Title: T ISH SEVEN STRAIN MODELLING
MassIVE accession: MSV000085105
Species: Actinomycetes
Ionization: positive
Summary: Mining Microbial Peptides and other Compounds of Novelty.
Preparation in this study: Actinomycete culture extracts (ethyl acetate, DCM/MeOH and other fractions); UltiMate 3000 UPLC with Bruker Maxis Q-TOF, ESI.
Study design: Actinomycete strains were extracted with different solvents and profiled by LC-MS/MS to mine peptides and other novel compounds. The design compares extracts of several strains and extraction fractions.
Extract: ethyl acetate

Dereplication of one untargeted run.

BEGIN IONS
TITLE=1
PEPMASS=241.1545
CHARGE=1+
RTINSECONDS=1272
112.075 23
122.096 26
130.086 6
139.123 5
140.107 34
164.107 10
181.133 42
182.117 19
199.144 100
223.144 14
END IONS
The ion is C12H21N2O3+. Estimated probability 0.99.

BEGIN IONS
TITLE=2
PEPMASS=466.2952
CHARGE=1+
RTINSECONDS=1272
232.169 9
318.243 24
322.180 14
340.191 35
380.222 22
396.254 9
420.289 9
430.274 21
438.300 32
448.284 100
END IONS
The ion is C29H40NO4+. Estimated probability 0.95.

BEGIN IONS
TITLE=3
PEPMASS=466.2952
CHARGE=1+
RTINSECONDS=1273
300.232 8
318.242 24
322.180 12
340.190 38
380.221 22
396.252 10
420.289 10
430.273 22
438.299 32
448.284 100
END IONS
The ion is C29H40NO4+. Estimated probability 0.95.

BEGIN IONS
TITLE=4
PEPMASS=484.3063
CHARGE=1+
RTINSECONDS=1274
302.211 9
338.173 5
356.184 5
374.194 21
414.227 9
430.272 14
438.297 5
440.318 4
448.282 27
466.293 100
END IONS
Fragments: 466.293 C29H40NO4+, 448.282 C29H38NO3+. The ion is C29H42NO5+. Estimated probability 0.93.

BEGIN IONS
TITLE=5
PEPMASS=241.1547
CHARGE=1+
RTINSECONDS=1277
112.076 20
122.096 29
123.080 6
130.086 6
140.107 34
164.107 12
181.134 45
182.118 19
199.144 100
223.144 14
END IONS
The ion is C12H21N2O3+. Estimated probability 0.99.

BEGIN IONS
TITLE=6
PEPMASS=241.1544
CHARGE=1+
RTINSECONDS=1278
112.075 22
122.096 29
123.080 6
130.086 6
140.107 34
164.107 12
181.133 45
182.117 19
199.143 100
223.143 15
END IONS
The ion is C12H21N2O3+. Estimated probability 0.99.

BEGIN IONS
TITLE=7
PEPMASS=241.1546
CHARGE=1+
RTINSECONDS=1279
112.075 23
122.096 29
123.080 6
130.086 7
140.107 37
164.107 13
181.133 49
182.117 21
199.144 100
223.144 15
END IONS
The ion is C12H21N2O3+. Estimated probability 0.99.

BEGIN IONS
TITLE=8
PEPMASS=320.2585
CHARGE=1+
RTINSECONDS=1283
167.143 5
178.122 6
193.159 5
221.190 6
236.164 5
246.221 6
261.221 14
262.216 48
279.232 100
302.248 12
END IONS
The ion is C20H34NO2+. Estimated probability 0.99.

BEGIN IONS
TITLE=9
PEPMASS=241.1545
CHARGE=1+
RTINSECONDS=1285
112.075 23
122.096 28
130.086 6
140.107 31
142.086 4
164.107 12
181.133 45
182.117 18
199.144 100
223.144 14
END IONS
Fragments: 199.144 C10H19N2O2+, 182.117 C10H16NO2+, 181.133 C10H17N2O+, 140.107 C8H14NO+, 122.096 C8H12N+, 112.075 C6H10NO+. The ion is C12H21N2O3+. Estimated probability 0.99.

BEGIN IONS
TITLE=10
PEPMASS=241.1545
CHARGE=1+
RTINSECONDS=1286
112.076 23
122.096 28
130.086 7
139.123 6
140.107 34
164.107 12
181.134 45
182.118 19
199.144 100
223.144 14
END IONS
The ion is C12H21N2O3+. Estimated probability 0.99.

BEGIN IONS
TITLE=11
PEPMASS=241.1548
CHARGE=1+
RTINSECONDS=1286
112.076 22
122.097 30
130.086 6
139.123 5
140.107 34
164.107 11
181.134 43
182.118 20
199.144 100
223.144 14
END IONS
The ion is C12H21N2O3+. Estimated probability 0.99.

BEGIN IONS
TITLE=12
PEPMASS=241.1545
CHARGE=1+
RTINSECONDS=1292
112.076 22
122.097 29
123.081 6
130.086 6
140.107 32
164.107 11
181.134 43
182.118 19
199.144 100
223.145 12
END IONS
Likely formula C12H20N2O3 ([M+H]+, ion C12H21N2O3+). Estimated probability 0.84.

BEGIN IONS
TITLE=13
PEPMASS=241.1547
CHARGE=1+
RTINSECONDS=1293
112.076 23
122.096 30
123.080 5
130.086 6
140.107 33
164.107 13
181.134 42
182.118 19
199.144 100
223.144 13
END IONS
Likely formula C12H20N2O3 ([M+H]+, ion C12H21N2O3+). Estimated probability 0.84.

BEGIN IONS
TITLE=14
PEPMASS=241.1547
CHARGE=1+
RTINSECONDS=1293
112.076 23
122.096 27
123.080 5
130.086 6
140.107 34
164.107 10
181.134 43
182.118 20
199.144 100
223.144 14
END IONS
Likely formula C12H20N2O3 ([M+H]+, ion C12H21N2O3+). Estimated probability 0.84.

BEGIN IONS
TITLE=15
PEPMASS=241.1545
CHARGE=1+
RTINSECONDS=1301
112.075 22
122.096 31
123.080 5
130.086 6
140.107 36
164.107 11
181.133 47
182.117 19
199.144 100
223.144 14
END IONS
Likely formula C12H20N2O3 ([M+H]+, ion C12H21N2O3+). Estimated probability 0.84.

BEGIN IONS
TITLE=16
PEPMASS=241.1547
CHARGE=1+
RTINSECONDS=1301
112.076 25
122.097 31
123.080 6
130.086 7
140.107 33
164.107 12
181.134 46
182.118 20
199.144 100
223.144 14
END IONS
Fragments: 199.144 C10H19N2O2+, 181.134 C10H17N2O+, 140.107 C8H14NO+, 122.097 C8H12N+. Likely formula C12H20N2O3 ([M+H]+, ion C12H21N2O3+). Estimated probability 0.84.

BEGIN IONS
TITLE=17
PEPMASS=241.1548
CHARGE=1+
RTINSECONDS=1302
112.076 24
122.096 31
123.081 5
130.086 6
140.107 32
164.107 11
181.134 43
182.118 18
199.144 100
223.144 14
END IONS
Likely formula C12H20N2O3 ([M+H]+, ion C12H21N2O3+). Estimated probability 0.84.

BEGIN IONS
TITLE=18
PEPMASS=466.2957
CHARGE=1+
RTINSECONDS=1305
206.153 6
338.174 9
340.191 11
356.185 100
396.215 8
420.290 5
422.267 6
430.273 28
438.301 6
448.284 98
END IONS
The ion is C29H40NO4+. Estimated probability 0.97.

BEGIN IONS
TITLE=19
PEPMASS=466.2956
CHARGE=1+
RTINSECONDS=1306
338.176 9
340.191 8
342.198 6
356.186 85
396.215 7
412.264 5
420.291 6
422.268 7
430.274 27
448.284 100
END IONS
The ion is C29H40NO4+. Estimated probability 0.97.

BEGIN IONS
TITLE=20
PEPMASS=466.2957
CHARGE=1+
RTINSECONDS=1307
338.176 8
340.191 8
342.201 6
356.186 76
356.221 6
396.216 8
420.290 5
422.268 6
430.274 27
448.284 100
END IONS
Peaks explained: 448.284 C29H38NO3+, 430.274 C29H36NO2+, 356.186 C21H26NO4+. The ion is C29H40NO4+. Estimated probability 0.97.

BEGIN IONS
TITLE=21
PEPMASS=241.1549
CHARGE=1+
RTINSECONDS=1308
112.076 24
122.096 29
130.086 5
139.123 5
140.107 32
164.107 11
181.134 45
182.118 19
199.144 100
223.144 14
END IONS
Fragments: 199.144 C10H19N2O2+, 182.118 C10H16NO2+, 181.134 C10H17N2O+, 140.107 C8H14NO+, 122.096 C8H12N+, 112.076 C6H10NO+. The ion is C12H21N2O3+. Estimated probability 0.99.

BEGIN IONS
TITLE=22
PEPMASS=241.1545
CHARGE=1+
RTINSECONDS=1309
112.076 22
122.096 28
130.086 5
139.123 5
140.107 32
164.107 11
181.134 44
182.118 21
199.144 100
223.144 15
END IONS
Fragments: 199.144 C10H19N2O2+, 181.134 C10H17N2O+, 140.107 C8H14NO+. The ion is C12H21N2O3+. Estimated probability 0.99.

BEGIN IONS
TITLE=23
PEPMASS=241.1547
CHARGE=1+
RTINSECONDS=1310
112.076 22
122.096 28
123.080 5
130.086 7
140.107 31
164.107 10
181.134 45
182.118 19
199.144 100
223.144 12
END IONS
The ion is C12H21N2O3+. Estimated probability 0.99.

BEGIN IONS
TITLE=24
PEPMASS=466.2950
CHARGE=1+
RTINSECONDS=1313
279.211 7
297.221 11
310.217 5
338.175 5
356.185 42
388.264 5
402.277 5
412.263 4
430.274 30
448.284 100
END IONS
Fragment formulas: 448.284 C29H38NO3+, 430.274 C29H36NO2+, 356.185 C21H26NO4+. The ion is C29H40NO4+. Estimated probability 1.00.

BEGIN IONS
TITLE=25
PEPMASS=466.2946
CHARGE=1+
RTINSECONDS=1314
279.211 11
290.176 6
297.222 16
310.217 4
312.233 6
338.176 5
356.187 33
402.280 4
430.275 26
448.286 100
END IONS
The ion is C29H40NO4+. Estimated probability 1.00.

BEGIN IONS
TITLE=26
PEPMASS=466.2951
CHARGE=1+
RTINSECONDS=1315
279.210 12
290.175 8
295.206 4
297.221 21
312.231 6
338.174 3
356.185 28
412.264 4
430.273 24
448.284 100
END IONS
Main product ions: 448.284 C29H38NO3+, 430.273 C29H36NO2+, 356.185 C21H26NO4+. The ion is C29H40NO4+. Estimated probability 1.00.

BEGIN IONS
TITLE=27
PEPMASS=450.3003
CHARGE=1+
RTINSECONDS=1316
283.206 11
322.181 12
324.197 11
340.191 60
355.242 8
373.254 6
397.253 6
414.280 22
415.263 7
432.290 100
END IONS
Peaks explained: 432.290 C29H38NO2+, 414.280 C29H36NO+, 340.191 C21H26NO3+, 324.197 C21H26NO2+, 322.181 C21H24NO2+, 283.206 C20H27O+. The ion is C29H40NO3+. Estimated probability 0.98.

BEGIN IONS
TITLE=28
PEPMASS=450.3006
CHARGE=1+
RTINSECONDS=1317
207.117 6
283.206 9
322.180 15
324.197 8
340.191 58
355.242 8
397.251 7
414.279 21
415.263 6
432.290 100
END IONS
Peaks explained: 432.290 C29H38NO2+, 414.279 C29H36NO+, 340.191 C21H26NO3+. The ion is C29H40NO3+. Estimated probability 0.98.

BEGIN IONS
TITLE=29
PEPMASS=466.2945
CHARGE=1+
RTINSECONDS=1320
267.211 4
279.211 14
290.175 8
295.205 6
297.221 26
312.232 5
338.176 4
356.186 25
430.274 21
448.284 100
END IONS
The ion is C29H40NO4+. Estimated probability 1.00.

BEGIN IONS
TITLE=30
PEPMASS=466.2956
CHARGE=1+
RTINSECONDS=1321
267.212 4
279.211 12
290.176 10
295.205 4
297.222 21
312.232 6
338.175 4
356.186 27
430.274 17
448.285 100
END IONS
Peaks explained: 448.285 C29H38NO3+, 430.274 C29H36NO2+, 356.186 C21H26NO4+, 297.222 C21H29O+. The ion is C29H40NO4+. Estimated probability 1.00.

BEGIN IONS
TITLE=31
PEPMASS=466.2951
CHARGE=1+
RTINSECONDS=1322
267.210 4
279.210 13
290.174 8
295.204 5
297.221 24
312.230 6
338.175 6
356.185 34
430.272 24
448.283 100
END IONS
Fragment formulas: 448.283 C29H38NO3+, 356.185 C21H26NO4+. The ion is C29H40NO4+. Estimated probability 1.00.

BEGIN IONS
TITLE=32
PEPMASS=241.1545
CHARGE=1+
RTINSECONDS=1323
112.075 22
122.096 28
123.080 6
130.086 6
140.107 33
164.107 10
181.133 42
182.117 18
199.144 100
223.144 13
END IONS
Main product ions: 199.144 C10H19N2O2+, 181.133 C10H17N2O+, 140.107 C8H14NO+, 122.096 C8H12N+. Likely formula C12H20N2O3 ([M+H]+, ion C12H21N2O3+). Estimated probability 0.84.

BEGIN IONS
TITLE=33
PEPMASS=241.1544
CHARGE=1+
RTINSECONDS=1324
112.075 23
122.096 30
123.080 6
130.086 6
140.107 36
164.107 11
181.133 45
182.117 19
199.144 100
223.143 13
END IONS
Likely formula C12H20N2O3 ([M+H]+, ion C12H21N2O3+). Estimated probability 0.84.

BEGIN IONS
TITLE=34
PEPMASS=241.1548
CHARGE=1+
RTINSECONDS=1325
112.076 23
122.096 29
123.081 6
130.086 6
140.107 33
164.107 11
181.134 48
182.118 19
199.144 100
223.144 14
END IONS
Likely formula C12H20N2O3 ([M+H]+, ion C12H21N2O3+). Estimated probability 0.84.

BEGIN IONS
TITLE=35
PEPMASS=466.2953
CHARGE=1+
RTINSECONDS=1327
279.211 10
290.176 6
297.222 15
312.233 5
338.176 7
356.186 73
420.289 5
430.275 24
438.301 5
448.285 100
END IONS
The ion is C29H40NO4+. Estimated probability 1.00.

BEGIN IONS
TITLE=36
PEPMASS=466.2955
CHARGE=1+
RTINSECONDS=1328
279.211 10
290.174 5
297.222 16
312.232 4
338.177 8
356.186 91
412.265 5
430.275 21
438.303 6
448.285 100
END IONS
The ion is C29H40NO4+. Estimated probability 1.00.

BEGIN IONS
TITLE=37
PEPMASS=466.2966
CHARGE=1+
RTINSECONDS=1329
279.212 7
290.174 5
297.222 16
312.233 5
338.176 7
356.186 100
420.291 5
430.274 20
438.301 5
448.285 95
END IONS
The ion is C29H40NO4+. Estimated probability 1.00.

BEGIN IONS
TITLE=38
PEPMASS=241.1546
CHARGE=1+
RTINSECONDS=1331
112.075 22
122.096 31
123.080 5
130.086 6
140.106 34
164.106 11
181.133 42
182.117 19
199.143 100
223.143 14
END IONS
The ion is C12H21N2O3+. Estimated probability 0.99.
